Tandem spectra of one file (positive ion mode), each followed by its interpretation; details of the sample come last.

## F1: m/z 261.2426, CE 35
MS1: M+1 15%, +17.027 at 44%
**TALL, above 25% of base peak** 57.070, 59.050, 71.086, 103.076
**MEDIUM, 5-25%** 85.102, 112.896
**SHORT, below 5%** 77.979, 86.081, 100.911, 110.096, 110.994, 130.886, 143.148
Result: C15H33O3+; most likely C15H32O3 as [M+H]+. No structure assigned. Class: Organooxygen compounds. Confidence 0.97. RT 13.9 min.
Chance of each structure for C15H32O3 [M+H]+: 1-[2-(2-methoxyethoxy)ethoxy]decane, CCCCCCCCCCOCCOCCOC: 0.45 | other: 0.55
Peak assignments: 57.070 C4H9+ | 59.050 C3H7O+ | 71.086 C5H11+ | 85.102 C6H13+ | 103.076 C5H11O2+

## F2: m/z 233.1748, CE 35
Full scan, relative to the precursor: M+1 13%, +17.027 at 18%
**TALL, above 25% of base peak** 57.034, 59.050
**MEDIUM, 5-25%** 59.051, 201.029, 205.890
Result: Ion formula C12H25O4+; adduct and structure open. Confidence 0.98. RT 13.9 min.
Peak assignments: 57.034 C3H5O+ | 59.050 C3H7O+

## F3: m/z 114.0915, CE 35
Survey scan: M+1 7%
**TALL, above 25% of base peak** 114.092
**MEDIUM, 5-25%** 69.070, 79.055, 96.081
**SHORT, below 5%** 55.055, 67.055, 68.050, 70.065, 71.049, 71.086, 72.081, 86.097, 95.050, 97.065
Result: Ion formula C6H12NO+; adduct and structure open. Confidence 1.00. RT 14.0 min.
Peak assignments: 55.055 C4H7+ (loss of C2H5NO) | 67.055 C5H7+ (loss of CH5NO) | 68.050 C4H6N+ (loss of C2H6O) | 69.070 C5H9+ (loss of CH3NO) | 70.065 C4H8N+ (loss of C2H4O) | 71.049 C4H7O+ (loss of C2H5N) | 71.086 C5H11+ (loss of HNCO) | 72.081 C4H10N+ (loss of C2H2O) | 79.055 C6H7+ (loss of H2O + NH3) | 86.097 C5H12N+ (loss of CO) | 96.081 C6H10N+ (loss of H2O) | 97.065 C6H9O+ (loss of NH3) | 114.092 C6H12NO+ precursor

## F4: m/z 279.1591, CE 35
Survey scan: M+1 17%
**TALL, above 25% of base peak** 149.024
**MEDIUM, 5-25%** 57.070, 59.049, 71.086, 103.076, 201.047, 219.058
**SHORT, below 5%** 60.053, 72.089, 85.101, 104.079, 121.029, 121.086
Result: Ion formula C16H23O4+; adduct and structure open. Class: Benzene and substituted derivatives. Confidence 1.00. RT 14.0 min.
Chance of each structure for C16H22O4 [M+H]+: Dibutyl phthalate, CCCCOC(=O)c1ccccc1C(=O)OCCCC: 0.29 | Octyl hydrogen phthalate, CCCCCCCCOC(=O)c1ccccc1C(=O)O: 0.07 | Diisobutyl phthalate, CC(C)COC(=O)c1ccccc1C(=O)OCC(C)C: 0.06 | other: 0.58
Peak assignments: 57.070 C4H9+ | 59.049 C3H7O+ | 71.086 C5H11+ | 85.101 C6H13+ | 103.076 C5H11O2+ | 121.086 C5H13O3+ | 149.024 C8H5O3+

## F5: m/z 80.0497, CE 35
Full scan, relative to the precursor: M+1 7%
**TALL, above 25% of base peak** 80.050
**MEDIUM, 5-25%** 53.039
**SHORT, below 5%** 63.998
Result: Ion formula C5H6N+; adduct and structure open. Confidence 0.98. RT 13.9 min.
Peak assignments: 53.039 C4H5+ (loss of HCN) | 80.050 C5H6N+ precursor

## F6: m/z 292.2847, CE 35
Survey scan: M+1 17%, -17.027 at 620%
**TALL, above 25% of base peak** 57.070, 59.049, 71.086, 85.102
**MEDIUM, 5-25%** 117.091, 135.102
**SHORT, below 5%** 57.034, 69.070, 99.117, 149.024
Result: C16H38NO3+; most likely C16H34O3 as [M+NH4]+. No structure assigned. Confidence 0.95. RT 13.9 min.
Peak assignments: 57.070 C4H9+ | 59.049 C3H7O+ | 71.086 C5H11+ | 85.102 C6H13+ | 99.117 C7H15+ | 117.091 C6H13O2+ | 135.102 C6H15O3+

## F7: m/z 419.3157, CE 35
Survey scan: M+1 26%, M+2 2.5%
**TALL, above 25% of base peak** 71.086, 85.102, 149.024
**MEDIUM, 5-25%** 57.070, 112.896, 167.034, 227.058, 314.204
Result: Formula only (level 4): ion C26H43O4+; adduct uncertain. RT 14.0 min.
Peak assignments: 57.070 C4H9+ | 71.086 C5H11+ | 85.102 C6H13+ | 149.024 C8H5O3+ | 167.034 C8H7O4+

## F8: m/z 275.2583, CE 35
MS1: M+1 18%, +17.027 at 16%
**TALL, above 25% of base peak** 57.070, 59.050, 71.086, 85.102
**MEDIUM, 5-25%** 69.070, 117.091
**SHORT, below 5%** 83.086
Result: C16H35O3+; most likely C16H34O3 as [M+H]+. No structure assigned. Confidence 0.99. RT 13.9 min.
Chance of each structure for C16H34O3 [M+H]+: 1-(1-decoxypropan-2-yloxy)propan-2-ol, CCCCCCCCCCOCC(C)OCC(C)O: 0.11 | CC(C)CCCC(C)CCOCC(C)OCC(C)O (in silico): 0.08 | other: 0.81
Peak assignments: 57.070 C4H9+ | 59.050 C3H7O+ | 69.070 C5H9+ | 71.086 C5H11+ | 85.102 C6H13+ | 117.091 C6H13O2+

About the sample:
Organism or sample type: Vibrio cholerae
Instrument: Thermo Fusion Orbitrap
Sample: material: bacterial cells; genotype: wild type; strain: N16961 background; method: hilic pos; sample source: Bacterial origin
Dataset: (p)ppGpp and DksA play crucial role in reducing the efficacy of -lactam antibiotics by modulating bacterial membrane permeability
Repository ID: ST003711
